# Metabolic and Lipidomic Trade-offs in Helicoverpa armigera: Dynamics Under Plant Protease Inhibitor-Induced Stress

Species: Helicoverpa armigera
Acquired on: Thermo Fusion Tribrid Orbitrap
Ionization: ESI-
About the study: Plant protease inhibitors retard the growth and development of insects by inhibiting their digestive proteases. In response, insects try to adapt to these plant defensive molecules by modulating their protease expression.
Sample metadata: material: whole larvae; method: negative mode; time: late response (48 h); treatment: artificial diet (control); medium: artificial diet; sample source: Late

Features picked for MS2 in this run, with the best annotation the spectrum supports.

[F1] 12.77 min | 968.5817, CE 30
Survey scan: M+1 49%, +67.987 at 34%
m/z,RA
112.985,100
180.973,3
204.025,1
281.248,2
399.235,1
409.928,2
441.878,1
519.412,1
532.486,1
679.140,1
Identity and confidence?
No confident match or formula.

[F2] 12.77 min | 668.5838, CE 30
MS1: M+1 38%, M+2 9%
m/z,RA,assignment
226.217,3,
240.233,3,
383.355,2,
394.369,4,C25H48NO2-
408.385,3,
410.364,3,
424.380,2,
574.557,11,C38H72NO2- (C2H6O4 lost)
604.568,4,
622.578,100,C39H76NO4- (CH2O2 lost)
Identity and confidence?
Composition C40H78NO6-; not identified further. Class: Fatty Acyls. (p = 1.00)

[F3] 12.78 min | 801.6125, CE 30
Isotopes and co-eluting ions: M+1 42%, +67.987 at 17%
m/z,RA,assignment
78.959,7,O3P-
168.043,23,C4H11NO4P-
255.232,3,
277.751,2,
301.166,14,
398.199,2,
488.325,2,
613.912,2,
741.592,100,C42H82N2O6P- (C2H4O2 lost)
792.563,1,
Identity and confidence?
Lipid: SM 38:2;O2 (C43H85N2O6P, [M+HCOO]-).

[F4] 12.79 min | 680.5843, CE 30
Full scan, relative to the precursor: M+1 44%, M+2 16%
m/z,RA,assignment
233.191,12,C16H25O-
238.218,8,C15H28NO-
251.202,5,C16H27O2-
337.347,13,C23H45O-
382.369,29,C24H48NO2-
383.354,8,C24H47O3-
408.385,12,C26H50NO2-
424.379,5,C26H50NO3-
604.568,25,C39H74NO3- (C2H4O3 lost)
634.578,100,C40H76NO4- (CH2O2 lost)
Which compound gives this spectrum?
Composition C41H78NO6-; not identified further. Class: Fatty Acyls. (p = 1.00)

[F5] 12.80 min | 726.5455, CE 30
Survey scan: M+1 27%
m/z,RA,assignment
146.163,1,
176.133,2,
279.233,100,C18H31O2-
359.220,2,
446.304,4,
464.314,8,C23H47NO6P-
680.620,6,
705.746,2,
710.555,2,
726.542,2,precursor
Which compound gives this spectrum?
Ion C41H77NO7P-, likely [M-H]- of C41H78NO7P; structure open. Class: Glycerophospholipids. (p = 0.99)

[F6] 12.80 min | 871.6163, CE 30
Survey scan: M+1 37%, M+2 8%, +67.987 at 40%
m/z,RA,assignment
112.985,100,C2H2NaO4-
242.901,3,
319.165,3,
396.818,3,
509.736,3,
578.588,3,
743.609,26,
761.584,3,
783.884,3,
814.942,3,
Which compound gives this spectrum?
Composition C45H89N2NaO10P-; not identified further. Another ion of the same compound would help confirm this. (p = 0.97)

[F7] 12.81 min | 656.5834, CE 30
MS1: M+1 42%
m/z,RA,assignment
240.233,1,
244.228,2,
272.260,6,C16H34NO2-
309.317,3,
355.321,2,
380.353,3,
408.383,1,
578.553,2,
592.567,4,
610.578,100,C38H76NO4- (CH2O2 lost)
What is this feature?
Composition C39H78NO6-; not identified further. Class: Sphingolipids. (p = 1.00)

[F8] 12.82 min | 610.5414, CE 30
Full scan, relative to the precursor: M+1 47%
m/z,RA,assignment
338.342,20,C22H44NO-
345.879,18,
364.360,40,C24H46NO-
380.352,22,C24H46NO2-
401.747,18,
406.280,17,
493.164,17,
512.722,19,
564.535,100,C36H70NO3- (CH2O2 lost)
599.781,18,
Which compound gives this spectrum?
Composition C37H72NO5-; not identified further. Class: Sphingolipids. (p = 0.94)

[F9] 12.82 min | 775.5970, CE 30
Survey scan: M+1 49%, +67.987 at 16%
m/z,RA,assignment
78.959,4,
168.043,19,C4H11NO4P-
207.089,1,
389.387,1,
400.075,1,
459.269,1,
595.562,1,
597.690,1,
715.576,100,C40H80N2O6P- (C2H4O2 lost)
Annotation?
Level 3: SM 36:1;O2 | C41H83N2O6P | [M+HCOO]-.

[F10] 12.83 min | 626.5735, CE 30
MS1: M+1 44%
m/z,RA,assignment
149.141,20,
323.025,15,
521.891,18,
531.533,20,
580.567,100,C37H74NO3- (CH2O2 lost)
590.708,19,
Annotation?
Composition C38H76NO5-; not identified further. Class: Sphingolipids. (p = 0.95)

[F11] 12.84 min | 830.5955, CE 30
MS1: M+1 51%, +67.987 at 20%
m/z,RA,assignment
168.043,3,
224.069,2,
279.233,100,C18H31O2-
281.249,44,C18H33O2-
283.264,34,C18H35O2-
508.342,5,C25H51NO7P-
770.570,11,C43H81NO8P- (C2H4O2 lost)
Identity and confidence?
Level 3: PC 36:2 | C44H84NO8P | [M+HCOO]-.

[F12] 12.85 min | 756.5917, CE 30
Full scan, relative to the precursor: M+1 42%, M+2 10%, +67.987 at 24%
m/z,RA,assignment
279.233,100,C18H31O2-
280.236,5,
281.250,9,C18H33O2-
476.351,3,
494.361,9,C25H53NO6P-
756.591,4,precursor
What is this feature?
Ion C43H83NO7P-, likely [M-H]- of C43H84NO7P; structure open. Class: Glycerophospholipids. (p = 0.99)

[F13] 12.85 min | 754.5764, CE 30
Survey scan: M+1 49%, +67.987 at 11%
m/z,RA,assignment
196.038,1,
277.217,2,
279.233,100,C18H31O2-
281.248,1,
474.335,4,C25H49NO5P-
492.346,9,C25H51NO6P-
754.575,3,precursor
What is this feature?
Composition C43H81NO7P-; not identified further. Class: Glycerophospholipids. (p = 1.00)

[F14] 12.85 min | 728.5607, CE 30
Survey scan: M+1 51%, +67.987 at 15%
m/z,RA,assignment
253.217,3,
279.233,49,C18H31O2-
280.236,3,
281.249,100,C18H33O2-
446.305,3,
448.318,2,
464.315,9,C23H47NO6P-
466.332,3,
682.627,7,
728.561,5,precursor
Annotation?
Ion C41H79NO7P-, likely [M-H]- of C41H80NO7P; structure open. Class: Glycerophospholipids. (p = 1.00)

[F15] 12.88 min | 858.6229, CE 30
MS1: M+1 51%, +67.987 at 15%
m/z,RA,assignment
168.043,7,C4H11NO4P-
279.233,100,C18H31O2-
281.249,96,C18H33O2-
283.265,7,C18H35O2-
307.264,14,C20H35O2-
309.280,35,C20H37O2-
311.295,39,C20H39O2-
534.358,4,C27H53NO7P-
536.373,5,C27H55NO7P-
798.601,16,C45H85NO8P- (C2H4O2 lost)
Which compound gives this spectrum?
phosphatidylcholine; PC 38:2; C46H88NO8P; [M+HCOO]-.

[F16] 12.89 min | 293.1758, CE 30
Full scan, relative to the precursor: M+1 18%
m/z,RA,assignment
192.115,5,
218.095,2,
220.147,45,C14H20O2-•
221.155,100,C14H21O2- (C3H4O2 lost)
236.105,62,C13H16O4-•
293.179,1,precursor
Annotation?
Formula only (level 4): ion C17H25O4-; adduct uncertain.

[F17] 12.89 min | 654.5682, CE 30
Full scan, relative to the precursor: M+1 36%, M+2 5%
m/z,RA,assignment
96.017,4,
112.139,4,
181.894,4,
188.013,4,
406.289,5,
407.191,6,
557.042,5,
560.540,9,C37H70NO2- (C2H6O4 lost)
590.554,4,C38H72NO3- (CH2O2 + H2O lost)
608.563,100,C38H74NO4- (CH2O2 lost)
What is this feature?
Composition C39H76NO6-; not identified further. (p = 1.00)

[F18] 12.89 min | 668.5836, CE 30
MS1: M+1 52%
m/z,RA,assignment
134.040,2,
229.055,2,
323.331,3,
374.195,2,
394.369,4,
508.417,3,
512.380,2,
574.558,7,C38H72NO2- (C2H6O4 lost)
604.569,4,
622.578,100,C39H76NO4- (CH2O2 lost)
Annotation?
Composition C40H78NO6-; not identified further. Class: Fatty Acyls. (p = 1.00)

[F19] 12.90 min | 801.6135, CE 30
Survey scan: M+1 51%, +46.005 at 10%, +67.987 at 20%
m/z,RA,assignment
78.959,4,
148.821,5,
148.826,5,
148.833,13,
148.839,5,
148.845,4,
148.850,4,
168.043,16,C4H11NO4P-
301.166,14,
741.592,100,C42H82N2O6P- (C2H4O2 lost)
What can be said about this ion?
sphingomyelin; SM 38:2;O2; C43H85N2O6P; [M+HCOO]-.

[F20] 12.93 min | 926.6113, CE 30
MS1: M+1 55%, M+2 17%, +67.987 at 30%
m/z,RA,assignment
112.985,100,C2H2NaO4-
281.250,8,C18H33O2-
390.869,7,
406.658,8,
406.694,9,
406.725,10,
740.560,7,
836.651,8,
What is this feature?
Composition C48H90NNaO12P-; not identified further. Another ion of the same compound would help confirm this. (p = 0.96)

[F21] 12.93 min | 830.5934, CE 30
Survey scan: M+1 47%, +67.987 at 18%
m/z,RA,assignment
168.043,3,
224.069,2,
279.233,100,C18H31O2-
281.249,40,C18H33O2-
283.264,35,C18H35O2-
506.327,1,
508.340,5,C25H51NO7P-
770.570,10,C43H81NO8P- (C2H4O2 lost)
What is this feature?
[M+HCOO]- of PC 36:2, C44H84NO8P (rule-based lipid annotation).

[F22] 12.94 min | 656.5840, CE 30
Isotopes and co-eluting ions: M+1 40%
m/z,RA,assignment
240.234,2,
272.259,7,C16H34NO2-
309.316,2,
337.312,2,
355.323,2,
380.352,4,
578.552,2,
592.568,3,
610.578,100,C38H76NO4- (CH2O2 lost)
610.637,2,
What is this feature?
Composition C39H78NO6-; not identified further. Class: Sphingolipids. (p = 1.00)

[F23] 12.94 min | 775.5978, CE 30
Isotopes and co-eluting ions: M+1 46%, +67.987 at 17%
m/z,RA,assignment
78.959,4,O3P-
98.901,1,
168.043,20,C4H11NO4P-
226.047,1,
406.361,2,
415.980,2,
715.502,3,
715.576,100,C40H80N2O6P- (C2H4O2 lost)
What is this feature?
Level 3: SM 36:1;O2 | C41H83N2O6P | [M+HCOO]-.

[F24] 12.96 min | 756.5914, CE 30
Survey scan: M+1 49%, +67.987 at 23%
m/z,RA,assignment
140.012,2,
196.038,1,
279.233,63,C18H31O2-
280.236,4,
281.249,100,C18H33O2-
474.336,3,
476.350,2,
492.346,10,C25H51NO6P-
494.362,5,C25H53NO6P-
756.591,6,precursor
Which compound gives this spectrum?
Composition C43H83NO7P-; not identified further. Class: Glycerophospholipids. (p = 1.00)

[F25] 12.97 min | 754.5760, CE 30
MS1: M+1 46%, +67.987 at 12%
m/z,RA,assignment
100.933,1,
277.217,2,
279.233,100,C18H31O2-
474.335,4,
492.346,9,C25H51NO6P-
708.650,2,
754.578,2,precursor
Annotation?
[M-H]- of PE O-38:3, C43H82NO7P. (p = 0.92)

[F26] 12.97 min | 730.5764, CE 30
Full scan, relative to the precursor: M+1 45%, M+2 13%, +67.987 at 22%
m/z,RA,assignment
159.813,1,
253.217,4,C16H29O2-
280.236,2,
281.249,100,C18H33O2-
282.252,4,
283.255,2,
448.321,4,
466.330,8,C23H49NO6P-
701.456,1,
730.575,3,precursor
Which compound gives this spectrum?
Ion C41H81NO7P-, likely [M-H]- of C41H82NO7P; structure open. Class: Glycerophospholipids. (p = 0.99)

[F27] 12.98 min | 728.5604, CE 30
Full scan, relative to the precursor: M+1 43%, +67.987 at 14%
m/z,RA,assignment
253.217,4,
279.233,42,C18H31O2-
280.237,2,
281.249,100,C18H33O2-
315.182,2,
384.356,3,
446.306,5,C23H45NO5P-
464.315,8,C23H47NO6P-
466.330,2,
682.628,17,
Best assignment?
Ion C41H79NO7P-, likely [M-H]- of C41H80NO7P; structure open. Class: Glycerophospholipids. (p = 0.98)

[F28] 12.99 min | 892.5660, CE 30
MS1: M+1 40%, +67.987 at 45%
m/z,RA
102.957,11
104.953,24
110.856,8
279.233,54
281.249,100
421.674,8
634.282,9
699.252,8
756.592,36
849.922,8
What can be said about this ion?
No annotation.

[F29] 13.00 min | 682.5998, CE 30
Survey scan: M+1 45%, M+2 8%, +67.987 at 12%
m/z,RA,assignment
240.233,5,C15H30NO-
337.348,5,C23H45O-
365.343,2,
382.368,3,
383.353,4,C24H47O3-
408.385,8,C26H50NO2-
424.379,4,
588.572,8,C39H74NO2- (C2H6O4 lost)
618.584,4,
636.594,100,C40H78NO4- (CH2O2 lost)
What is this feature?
Composition C41H80NO6-; not identified further. (p = 1.00)

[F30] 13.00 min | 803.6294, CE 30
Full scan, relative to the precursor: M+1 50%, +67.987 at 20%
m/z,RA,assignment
78.959,3,
168.043,18,C4H11NO4P-
743.607,100,C42H84N2O6P- (C2H4O2 lost)
What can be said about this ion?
[M+HCOO]- of SM 38:1;O2, C43H87N2O6P. (p = 0.99)
